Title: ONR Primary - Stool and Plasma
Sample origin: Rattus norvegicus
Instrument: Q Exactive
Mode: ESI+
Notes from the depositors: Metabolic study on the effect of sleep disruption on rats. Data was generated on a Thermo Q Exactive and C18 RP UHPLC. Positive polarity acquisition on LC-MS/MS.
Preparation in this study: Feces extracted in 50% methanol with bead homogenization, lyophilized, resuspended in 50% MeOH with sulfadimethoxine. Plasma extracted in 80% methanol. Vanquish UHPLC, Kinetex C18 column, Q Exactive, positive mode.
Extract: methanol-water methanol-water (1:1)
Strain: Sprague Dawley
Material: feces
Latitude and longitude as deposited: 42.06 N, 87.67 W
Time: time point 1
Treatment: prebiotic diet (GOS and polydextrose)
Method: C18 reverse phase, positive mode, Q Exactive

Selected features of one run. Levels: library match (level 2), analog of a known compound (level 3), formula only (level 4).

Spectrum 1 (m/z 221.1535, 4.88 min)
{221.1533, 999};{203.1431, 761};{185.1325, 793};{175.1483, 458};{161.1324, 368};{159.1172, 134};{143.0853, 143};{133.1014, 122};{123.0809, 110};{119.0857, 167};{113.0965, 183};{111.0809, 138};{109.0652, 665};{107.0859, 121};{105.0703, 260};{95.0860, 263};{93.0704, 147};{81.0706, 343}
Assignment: The ion is C14H21O2+.
Peak assignments: 221.1533 C14H21O2+ (precursor); 203.1431 C14H19O+; 185.1325 C14H17+; 175.1483 C13H19+; 161.1324 C12H17+; 159.1172 C12H15+; 143.0853 C11H11+; 133.1014 C10H13+; 123.0809 C8H11O+; 119.0857 C9H11+; 113.0965 C7H13O+; 111.0809 C7H11O+; 109.0652 C7H9O+; 107.0859 C8H11+; 105.0703 C8H9+; 95.0860 C7H11+; 93.0704 C7H9+; 81.0706 C6H9+

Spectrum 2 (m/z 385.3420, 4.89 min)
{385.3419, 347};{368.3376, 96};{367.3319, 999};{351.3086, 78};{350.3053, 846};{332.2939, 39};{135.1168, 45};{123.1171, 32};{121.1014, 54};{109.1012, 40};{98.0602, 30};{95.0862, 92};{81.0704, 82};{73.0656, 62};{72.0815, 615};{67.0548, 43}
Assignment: C22H45N2O3+; most likely C22H44N2O3 as [M+H]+. No structure assigned.
Peak assignments: 385.3419 C22H45N2O3+ (precursor); 367.3319 C22H43N2O2+; 350.3053 C22H40NO2+; 135.1168 C10H15+; 121.1014 C9H13+; 109.1012 C8H13+; 95.0862 C7H11+; 81.0704 C6H9+; 73.0656 C4H9O+; 72.0815 C4H10N+; 67.0548 C5H7+

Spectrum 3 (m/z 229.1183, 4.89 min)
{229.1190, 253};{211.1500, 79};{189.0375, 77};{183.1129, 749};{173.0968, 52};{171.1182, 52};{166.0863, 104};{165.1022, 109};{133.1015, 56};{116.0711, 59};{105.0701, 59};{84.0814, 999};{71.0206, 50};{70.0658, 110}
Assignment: C10H17N2O4+; most likely C10H16N2O4 as [M+H]+. No structure assigned. Likely class: Carboxylic acids and derivatives.
Peak assignments: 229.1190 C10H17N2O4+ (precursor); 183.1129 C9H15N2O2+; 166.0863 C9H12NO2+; 165.1022 C9H13N2O+; 116.0711 C5H10NO2+; 105.0701 C8H9+; 84.0814 C5H10N+; 70.0658 C4H8N+
Chance of each structure for C10H16N2O4 [M+H]+: 2-amino-6-{[(prop-2-yn-1-yloxy)carbonyl]amino}hexanoic acid, C#CCOC(=O)NCCCCC(N)C(=O)O, p=0.12; 2-amino-6-(2,5-dioxopyrrolidin-1-yl)hexanoic acid, NC(CCCCN1C(=O)CCC1=O)C(=O)O, p=0.06; not listed, p=0.82

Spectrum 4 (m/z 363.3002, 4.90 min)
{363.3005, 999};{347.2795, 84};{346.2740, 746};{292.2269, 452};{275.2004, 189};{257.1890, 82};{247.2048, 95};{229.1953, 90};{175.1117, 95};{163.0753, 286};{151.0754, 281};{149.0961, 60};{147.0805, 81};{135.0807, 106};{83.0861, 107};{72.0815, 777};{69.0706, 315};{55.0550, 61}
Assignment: C22H39N2O2+; most likely C22H38N2O2 as [M+H]+. No structure assigned.
Peak assignments: 363.3005 C22H39N2O2+ (precursor); 346.2740 C22H36NO2+; 292.2269 C18H30NO2+; 275.2004 C18H27O2+; 229.1953 C17H25+; 175.1117 C12H15O+; 163.0753 C10H11O2+; 151.0754 C9H11O2+; 149.0961 C10H13O+; 147.0805 C10H11O+; 135.0807 C9H11O+; 83.0861 C6H11+; 72.0815 C4H10N+; 69.0706 C5H9+; 55.0550 C4H7+

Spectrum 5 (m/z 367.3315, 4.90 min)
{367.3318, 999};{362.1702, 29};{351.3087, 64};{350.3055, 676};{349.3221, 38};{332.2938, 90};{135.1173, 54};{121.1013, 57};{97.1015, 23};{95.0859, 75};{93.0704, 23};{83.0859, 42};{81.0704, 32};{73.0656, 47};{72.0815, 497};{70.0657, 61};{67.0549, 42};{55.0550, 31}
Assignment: The ion is C22H43N2O2+.
Peak assignments: 367.3318 C22H43N2O2+ (precursor); 350.3055 C22H40NO2+; 349.3221 C22H41N2O+; 135.1173 C10H15+; 121.1013 C9H13+; 95.0859 C7H11+; 83.0859 C6H11+; 81.0704 C6H9+; 73.0656 C4H9O+; 72.0815 C4H10N+; 70.0657 C4H8N+; 67.0549 C5H7+; 55.0550 C4H7+

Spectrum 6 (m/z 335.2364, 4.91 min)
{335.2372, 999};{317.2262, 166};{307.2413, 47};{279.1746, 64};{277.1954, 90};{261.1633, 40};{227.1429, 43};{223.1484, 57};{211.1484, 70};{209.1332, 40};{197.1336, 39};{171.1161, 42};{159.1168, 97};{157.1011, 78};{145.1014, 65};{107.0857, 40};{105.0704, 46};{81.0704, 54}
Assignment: The ion is C24H31O+.
Peak assignments: 335.2372 C24H31O+ (precursor); 317.2262 C24H29+; 279.1746 C20H23O+; 277.1954 C21H25+; 261.1633 C20H21+; 227.1429 C16H19O+; 223.1484 C17H19+; 211.1484 C16H19+; 209.1332 C16H17+; 197.1336 C15H17+; 159.1168 C12H15+; 157.1011 C12H13+; 145.1014 C11H13+; 107.0857 C8H11+; 105.0704 C8H9+; 81.0704 C6H9+

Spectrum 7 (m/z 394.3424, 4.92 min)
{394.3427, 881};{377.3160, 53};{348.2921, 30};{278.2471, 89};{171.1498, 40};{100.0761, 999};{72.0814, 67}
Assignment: C23H44N3O2+; most likely C23H43N3O2 as [M+H]+. No structure assigned.
Peak assignments: 394.3427 C23H44N3O2+ (precursor); 377.3160 C23H41N2O2+; 171.1498 C9H19N2O+; 100.0761 C5H10NO+; 72.0814 C4H10N+
Chance of each structure for C23H43N3O2 [M+H]+: CCCCCC=CCC=CCCCC(=O)NCCCCNCCCNC(C)=O (in silico), p=0.15; not listed, p=0.85

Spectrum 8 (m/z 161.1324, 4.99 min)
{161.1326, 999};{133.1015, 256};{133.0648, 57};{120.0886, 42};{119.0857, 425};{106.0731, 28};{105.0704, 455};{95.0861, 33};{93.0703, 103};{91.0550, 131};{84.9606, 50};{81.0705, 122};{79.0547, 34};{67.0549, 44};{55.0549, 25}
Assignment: The ion is C12H17+.
Peak assignments: 161.1326 C12H17+ (precursor); 133.1015 C10H13+; 119.0857 C9H11+; 105.0704 C8H9+; 95.0861 C7H11+; 93.0703 C7H9+; 91.0550 C7H7+; 81.0705 C6H9+; 79.0547 C6H7+; 67.0549 C5H7+; 55.0549 C4H7+

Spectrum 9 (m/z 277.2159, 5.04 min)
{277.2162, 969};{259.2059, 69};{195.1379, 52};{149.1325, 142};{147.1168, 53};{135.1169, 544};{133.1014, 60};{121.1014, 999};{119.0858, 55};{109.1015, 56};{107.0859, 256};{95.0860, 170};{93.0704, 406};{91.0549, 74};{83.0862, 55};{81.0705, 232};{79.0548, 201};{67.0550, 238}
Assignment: The ion is C18H29O2+. Likely class: Fatty Acyls.
Peak assignments: 277.2162 C18H29O2+ (precursor); 259.2059 C18H27O+; 195.1379 C12H19O2+; 149.1325 C11H17+; 147.1168 C11H15+; 135.1169 C10H15+; 133.1014 C10H13+; 121.1014 C9H13+; 119.0858 C9H11+; 109.1015 C8H13+; 107.0859 C8H11+; 95.0860 C7H11+; 93.0704 C7H9+; 91.0549 C7H7+; 83.0862 C6H11+; 81.0705 C6H9+; 79.0548 C6H7+; 67.0550 C5H7+

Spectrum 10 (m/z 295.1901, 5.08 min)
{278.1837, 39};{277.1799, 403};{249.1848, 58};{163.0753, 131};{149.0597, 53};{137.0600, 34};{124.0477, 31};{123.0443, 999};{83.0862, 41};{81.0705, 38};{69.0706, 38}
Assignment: C17H27O4+; most likely C17H26O4 as [M+H]+. No structure assigned.
Peak assignments: 277.1799 C17H25O3+; 249.1848 C16H25O2+; 163.0753 C10H11O2+; 149.0597 C9H9O2+; 123.0443 C7H7O2+; 83.0862 C6H11+
Chance of each structure for C17H26O4 [M+H]+: O=C(O)CCCCCCCCCCc1cc(O)cc(O)c1 (in silico), p=0.20; 11-(3,4-dihydroxyphenyl)undecanoic acid, O=C(O)CCCCCCCCCCc1ccc(O)c(O)c1, p=0.04; not listed, p=0.76

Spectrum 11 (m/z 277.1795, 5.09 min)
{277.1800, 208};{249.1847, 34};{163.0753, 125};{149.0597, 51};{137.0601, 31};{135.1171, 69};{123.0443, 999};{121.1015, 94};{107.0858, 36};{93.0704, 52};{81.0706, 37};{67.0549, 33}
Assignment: The ion is C17H25O3+.
Peak assignments: 277.1800 C17H25O3+ (precursor); 163.0753 C10H11O2+; 149.0597 C9H9O2+; 135.1171 C10H15+; 123.0443 C7H7O2+; 121.1015 C9H13+; 93.0704 C7H9+

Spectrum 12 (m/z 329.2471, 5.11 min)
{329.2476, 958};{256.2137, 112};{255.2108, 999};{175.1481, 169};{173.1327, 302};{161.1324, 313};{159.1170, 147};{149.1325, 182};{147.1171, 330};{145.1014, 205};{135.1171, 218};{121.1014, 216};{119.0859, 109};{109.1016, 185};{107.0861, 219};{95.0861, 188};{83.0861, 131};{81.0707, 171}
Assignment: The ion is C22H33O2+. Likely class: Steroids and steroid derivatives.
Peak assignments: 329.2476 C22H33O2+ (precursor); 255.2108 C19H27+; 175.1481 C13H19+; 173.1327 C13H17+; 161.1324 C12H17+; 159.1170 C12H15+; 149.1325 C11H17+; 147.1171 C11H15+; 145.1014 C11H13+; 135.1171 C10H15+; 121.1014 C9H13+; 119.0859 C9H11+; 109.1016 C8H13+; 107.0861 C8H11+; 95.0861 C7H11+; 83.0861 C6H11+; 81.0707 C6H9+

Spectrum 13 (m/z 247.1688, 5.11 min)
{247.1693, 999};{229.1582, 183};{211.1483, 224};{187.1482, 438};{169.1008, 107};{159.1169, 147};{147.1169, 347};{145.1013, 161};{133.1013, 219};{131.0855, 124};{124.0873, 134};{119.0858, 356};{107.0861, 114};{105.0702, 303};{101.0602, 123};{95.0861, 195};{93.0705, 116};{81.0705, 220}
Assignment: The ion is C16H23O2+.
Peak assignments: 247.1693 C16H23O2+ (precursor); 229.1582 C16H21O+; 211.1483 C16H19+; 187.1482 C14H19+; 169.1008 C13H13+; 159.1169 C12H15+; 147.1169 C11H15+; 145.1013 C11H13+; 133.1013 C10H13+; 131.0855 C10H11+; 119.0858 C9H11+; 107.0861 C8H11+; 105.0702 C8H9+; 101.0602 C5H9O2+; 95.0861 C7H11+; 93.0705 C7H9+; 81.0705 C6H9+

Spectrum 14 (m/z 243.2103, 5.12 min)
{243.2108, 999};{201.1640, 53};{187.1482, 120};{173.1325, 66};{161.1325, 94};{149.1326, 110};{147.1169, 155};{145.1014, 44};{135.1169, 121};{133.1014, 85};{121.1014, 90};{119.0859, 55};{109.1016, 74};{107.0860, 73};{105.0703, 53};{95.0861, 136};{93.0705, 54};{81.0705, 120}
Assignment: The ion is C18H27+.
Peak assignments: 243.2108 C18H27+ (precursor); 201.1640 C15H21+; 187.1482 C14H19+; 173.1325 C13H17+; 161.1325 C12H17+; 149.1326 C11H17+; 147.1169 C11H15+; 145.1014 C11H13+; 135.1169 C10H15+; 133.1014 C10H13+; 121.1014 C9H13+; 119.0859 C9H11+; 109.1016 C8H13+; 107.0860 C8H11+; 105.0703 C8H9+; 95.0861 C7H11+; 93.0705 C7H9+; 81.0705 C6H9+

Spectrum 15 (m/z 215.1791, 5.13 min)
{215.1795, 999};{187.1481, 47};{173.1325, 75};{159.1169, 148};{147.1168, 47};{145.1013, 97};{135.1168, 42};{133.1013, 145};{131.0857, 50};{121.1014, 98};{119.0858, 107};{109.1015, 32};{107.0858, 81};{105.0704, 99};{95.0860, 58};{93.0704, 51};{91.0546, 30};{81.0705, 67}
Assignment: The ion is C16H23+. May be an in-source fragment.
Peak assignments: 215.1795 C16H23+ (precursor); 187.1481 C14H19+; 173.1325 C13H17+; 159.1169 C12H15+; 147.1168 C11H15+; 145.1013 C11H13+; 135.1168 C10H15+; 133.1013 C10H13+; 131.0857 C10H11+; 121.1014 C9H13+; 119.0858 C9H11+; 109.1015 C8H13+; 107.0858 C8H11+; 105.0704 C8H9+; 95.0860 C7H11+; 93.0704 C7H9+; 91.0546 C7H7+; 81.0705 C6H9+

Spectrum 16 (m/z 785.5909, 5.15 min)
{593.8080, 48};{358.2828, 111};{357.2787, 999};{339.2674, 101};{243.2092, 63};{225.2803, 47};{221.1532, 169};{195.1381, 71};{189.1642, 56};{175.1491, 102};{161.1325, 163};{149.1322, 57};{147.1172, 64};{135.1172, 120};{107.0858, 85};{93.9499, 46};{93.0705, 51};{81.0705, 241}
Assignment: The ion is C48H81O8+. Likely class: Steroids and steroid derivatives.
Peak assignments: 357.2787 C24H37O2+; 221.1532 C14H21O2+; 195.1381 C12H19O2+; 189.1642 C14H21+; 175.1491 C13H19+; 161.1325 C12H17+; 149.1322 C11H17+; 147.1172 C11H15+; 135.1172 C10H15+; 107.0858 C8H11+; 93.0705 C7H9+; 81.0705 C6H9+
Chance of each structure for C24H40O4 [2M+H]+: Hyodeoxycholic acid, CC(CCC(=O)O)C1CCC2C3CC(O)C4CC(O)CCC4(C)C3CCC12C, p=0.30; ChenoDeoxyCholic acid, CC(CCC(=O)O)C1CCC2C3C(O)CC4CC(O)CCC4(C)C3CCC12C, p=0.12; CC(CCC(=O)O)C1CCC2C3CCC4CC(O)CCC4(C)C3C(O)CC12C, p=0.04; not listed, p=0.54

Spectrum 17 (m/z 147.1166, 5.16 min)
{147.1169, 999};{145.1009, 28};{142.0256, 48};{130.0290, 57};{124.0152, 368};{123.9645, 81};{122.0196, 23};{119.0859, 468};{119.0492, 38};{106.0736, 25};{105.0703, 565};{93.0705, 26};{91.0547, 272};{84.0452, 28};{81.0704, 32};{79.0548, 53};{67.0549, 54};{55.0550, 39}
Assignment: The ion is C11H15+.
Peak assignments: 147.1169 C11H15+ (precursor); 119.0859 C9H11+; 105.0703 C8H9+; 93.0705 C7H9+; 91.0547 C7H7+; 81.0704 C6H9+; 79.0548 C6H7+; 67.0549 C5H7+; 55.0550 C4H7+

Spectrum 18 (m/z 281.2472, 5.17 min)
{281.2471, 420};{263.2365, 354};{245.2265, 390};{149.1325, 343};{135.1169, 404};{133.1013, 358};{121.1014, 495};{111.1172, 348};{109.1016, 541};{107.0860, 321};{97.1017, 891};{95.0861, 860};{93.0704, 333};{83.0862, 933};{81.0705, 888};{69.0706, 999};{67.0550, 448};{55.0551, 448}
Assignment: The ion is C18H33O2+. Likely class: Fatty Acyls.
Peak assignments: 281.2471 C18H33O2+ (precursor); 263.2365 C18H31O+; 245.2265 C18H29+; 149.1325 C11H17+; 135.1169 C10H15+; 133.1013 C10H13+; 121.1014 C9H13+; 111.1172 C8H15+; 109.1016 C8H13+; 107.0860 C8H11+; 97.1017 C7H13+; 95.0861 C7H11+; 93.0704 C7H9+; 83.0862 C6H11+; 81.0705 C6H9+; 69.0706 C5H9+; 67.0550 C5H7+; 55.0551 C4H7+

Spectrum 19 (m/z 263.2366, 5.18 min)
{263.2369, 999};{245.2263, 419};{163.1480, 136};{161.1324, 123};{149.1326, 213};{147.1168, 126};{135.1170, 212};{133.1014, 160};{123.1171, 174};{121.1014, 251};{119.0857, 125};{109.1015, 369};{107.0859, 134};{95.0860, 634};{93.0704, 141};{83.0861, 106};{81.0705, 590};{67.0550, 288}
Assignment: The ion is C18H31O+. Likely class: Fatty Acyls.
Peak assignments: 263.2369 C18H31O+ (precursor); 245.2263 C18H29+; 163.1480 C12H19+; 161.1324 C12H17+; 149.1326 C11H17+; 147.1168 C11H15+; 135.1170 C10H15+; 133.1014 C10H13+; 123.1171 C9H15+; 121.1014 C9H13+; 119.0857 C9H11+; 109.1015 C8H13+; 107.0859 C8H11+; 95.0860 C7H11+; 93.0704 C7H9+; 83.0861 C6H11+; 81.0705 C6H9+; 67.0550 C5H7+

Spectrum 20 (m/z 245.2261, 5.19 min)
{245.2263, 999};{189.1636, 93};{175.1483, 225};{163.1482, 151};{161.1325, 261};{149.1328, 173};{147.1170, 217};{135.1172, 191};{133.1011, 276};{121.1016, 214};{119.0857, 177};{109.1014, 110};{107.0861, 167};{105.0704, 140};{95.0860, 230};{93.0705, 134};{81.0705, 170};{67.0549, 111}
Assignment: The ion is C18H29+.
Peak assignments: 245.2263 C18H29+ (precursor); 189.1636 C14H21+; 175.1483 C13H19+; 163.1482 C12H19+; 161.1325 C12H17+; 149.1328 C11H17+; 147.1170 C11H15+; 135.1172 C10H15+; 133.1011 C10H13+; 121.1016 C9H13+; 119.0857 C9H11+; 109.1014 C8H13+; 107.0861 C8H11+; 105.0704 C8H9+; 95.0860 C7H11+; 93.0705 C7H9+; 81.0705 C6H9+; 67.0549 C5H7+

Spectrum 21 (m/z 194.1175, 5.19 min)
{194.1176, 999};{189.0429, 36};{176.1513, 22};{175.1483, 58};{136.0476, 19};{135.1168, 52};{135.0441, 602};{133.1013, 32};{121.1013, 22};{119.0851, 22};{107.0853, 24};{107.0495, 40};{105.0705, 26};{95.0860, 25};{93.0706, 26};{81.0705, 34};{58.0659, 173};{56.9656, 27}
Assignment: The ion is C11H16NO2+.
Peak assignments: 194.1176 C11H16NO2+ (precursor); 135.1168 C10H15+; 135.0441 C8H7O2+; 133.1013 C10H13+; 107.0495 C7H7O+; 105.0705 C8H9+; 95.0860 C7H11+; 93.0706 C7H9+; 81.0705 C6H9+; 58.0659 C3H8N+
Chance of each structure for C11H16NO2 [M]+: (4-carboxyphenyl)methyl-trimethylazanium, C[N+](C)(C)Cc1ccc(C(=O)O)cc1, p=0.30; not listed, p=0.70

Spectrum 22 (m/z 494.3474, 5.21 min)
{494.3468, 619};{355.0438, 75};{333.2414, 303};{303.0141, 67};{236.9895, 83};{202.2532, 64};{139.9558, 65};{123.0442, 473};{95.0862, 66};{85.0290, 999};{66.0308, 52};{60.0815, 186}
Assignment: CAR 21:4;O2, C28H47NO6, [M+H]+; acylcarnitine by its class-specific fragments.
Peak assignments: 494.3468 C28H48NO6+ (precursor); 123.0442 C7H7O2+; 95.0862 C7H11+; 85.0290 C4H5O2+; 60.0815 C3H10N+

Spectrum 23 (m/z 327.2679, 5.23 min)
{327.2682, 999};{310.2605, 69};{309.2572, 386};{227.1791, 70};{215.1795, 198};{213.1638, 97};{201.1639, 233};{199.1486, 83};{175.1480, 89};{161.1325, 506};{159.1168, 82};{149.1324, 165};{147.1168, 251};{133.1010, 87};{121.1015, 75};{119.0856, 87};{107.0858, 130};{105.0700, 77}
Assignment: The ion is C23H35O+. Likely class: Steroids and steroid derivatives.
Peak assignments: 327.2682 C23H35O+ (precursor); 309.2572 C23H33+; 227.1791 C17H23+; 215.1795 C16H23+; 213.1638 C16H21+; 201.1639 C15H21+; 199.1486 C15H19+; 175.1480 C13H19+; 161.1325 C12H17+; 159.1168 C12H15+; 149.1324 C11H17+; 147.1168 C11H15+; 133.1010 C10H13+; 121.1015 C9H13+; 119.0856 C9H11+; 107.0858 C8H11+; 105.0700 C8H9+

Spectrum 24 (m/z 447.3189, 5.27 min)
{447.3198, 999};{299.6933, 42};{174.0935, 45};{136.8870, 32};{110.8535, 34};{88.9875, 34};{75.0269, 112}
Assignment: No annotation.

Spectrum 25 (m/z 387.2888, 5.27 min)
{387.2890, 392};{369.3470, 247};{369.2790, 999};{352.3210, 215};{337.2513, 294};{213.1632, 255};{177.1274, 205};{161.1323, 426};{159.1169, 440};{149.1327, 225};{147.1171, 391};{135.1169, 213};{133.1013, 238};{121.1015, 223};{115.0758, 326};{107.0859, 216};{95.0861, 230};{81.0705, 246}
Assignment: The ion is C25H39O3+. Likely class: Steroids and steroid derivatives.
Peak assignments: 387.2890 C25H39O3+ (precursor); 369.2790 C25H37O2+; 177.1274 C12H17O+; 161.1323 C12H17+; 159.1169 C12H15+; 149.1327 C11H17+; 147.1171 C11H15+; 135.1169 C10H15+; 133.1013 C10H13+; 121.1015 C9H13+; 115.0758 C6H11O2+; 107.0859 C8H11+; 95.0861 C7H11+; 81.0705 C6H9+

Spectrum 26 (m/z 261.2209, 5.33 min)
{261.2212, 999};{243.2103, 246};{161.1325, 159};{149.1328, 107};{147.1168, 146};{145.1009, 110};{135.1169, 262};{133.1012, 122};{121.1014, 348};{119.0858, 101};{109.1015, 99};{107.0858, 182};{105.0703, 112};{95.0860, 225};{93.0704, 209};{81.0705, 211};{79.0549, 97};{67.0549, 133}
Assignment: The ion is C18H29O+. Likely class: Fatty Acyls.
Peak assignments: 261.2212 C18H29O+ (precursor); 243.2103 C18H27+; 161.1325 C12H17+; 149.1328 C11H17+; 147.1168 C11H15+; 145.1009 C11H13+; 135.1169 C10H15+; 133.1012 C10H13+; 121.1014 C9H13+; 119.0858 C9H11+; 109.1015 C8H13+; 107.0858 C8H11+; 105.0703 C8H9+; 95.0860 C7H11+; 93.0704 C7H9+; 81.0705 C6H9+; 79.0549 C6H7+; 67.0549 C5H7+

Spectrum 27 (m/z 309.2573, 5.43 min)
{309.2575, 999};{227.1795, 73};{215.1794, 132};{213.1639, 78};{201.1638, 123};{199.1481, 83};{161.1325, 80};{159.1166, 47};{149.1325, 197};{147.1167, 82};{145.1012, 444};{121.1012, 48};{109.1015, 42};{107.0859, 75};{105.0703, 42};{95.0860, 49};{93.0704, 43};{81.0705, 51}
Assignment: The ion is C23H33+. May be an in-source fragment.
Peak assignments: 309.2575 C23H33+ (precursor); 227.1795 C17H23+; 215.1794 C16H23+; 213.1639 C16H21+; 201.1638 C15H21+; 199.1481 C15H19+; 161.1325 C12H17+; 159.1166 C12H15+; 149.1325 C11H17+; 147.1167 C11H15+; 145.1012 C11H13+; 121.1012 C9H13+; 109.1015 C8H13+; 107.0859 C8H11+; 105.0703 C8H9+; 95.0860 C7H11+; 93.0704 C7H9+; 81.0705 C6H9+

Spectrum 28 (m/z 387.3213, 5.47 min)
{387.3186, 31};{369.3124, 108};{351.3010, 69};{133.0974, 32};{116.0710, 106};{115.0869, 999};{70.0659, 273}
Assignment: C21H42N2O4, [M+H]+: 3-hydroxyhexadecanoyl ornithine or an isomer (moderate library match). CCCCCCCCCCCCCC(O)CC(=O)NC(CCCN)C(=O)O Could also be (3-hydroxypentadecanoyl)lysine.
Peak assignments: 387.3186 C21H43N2O4+ (precursor); 369.3124 C21H41N2O3+; 351.3010 C21H39N2O2+; 133.0974 C5H13N2O2+; 116.0710 C5H10NO2+; 115.0869 C5H11N2O+; 70.0659 C4H8N+

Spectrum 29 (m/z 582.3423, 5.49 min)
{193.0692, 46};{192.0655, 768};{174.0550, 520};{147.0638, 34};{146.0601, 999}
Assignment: The ion is C34H48NO7+. Likely class: Steroids and steroid derivatives.
Peak assignments: 192.0655 C10H10NO3+; 174.0550 C10H8NO2+; 146.0601 C9H8NO+
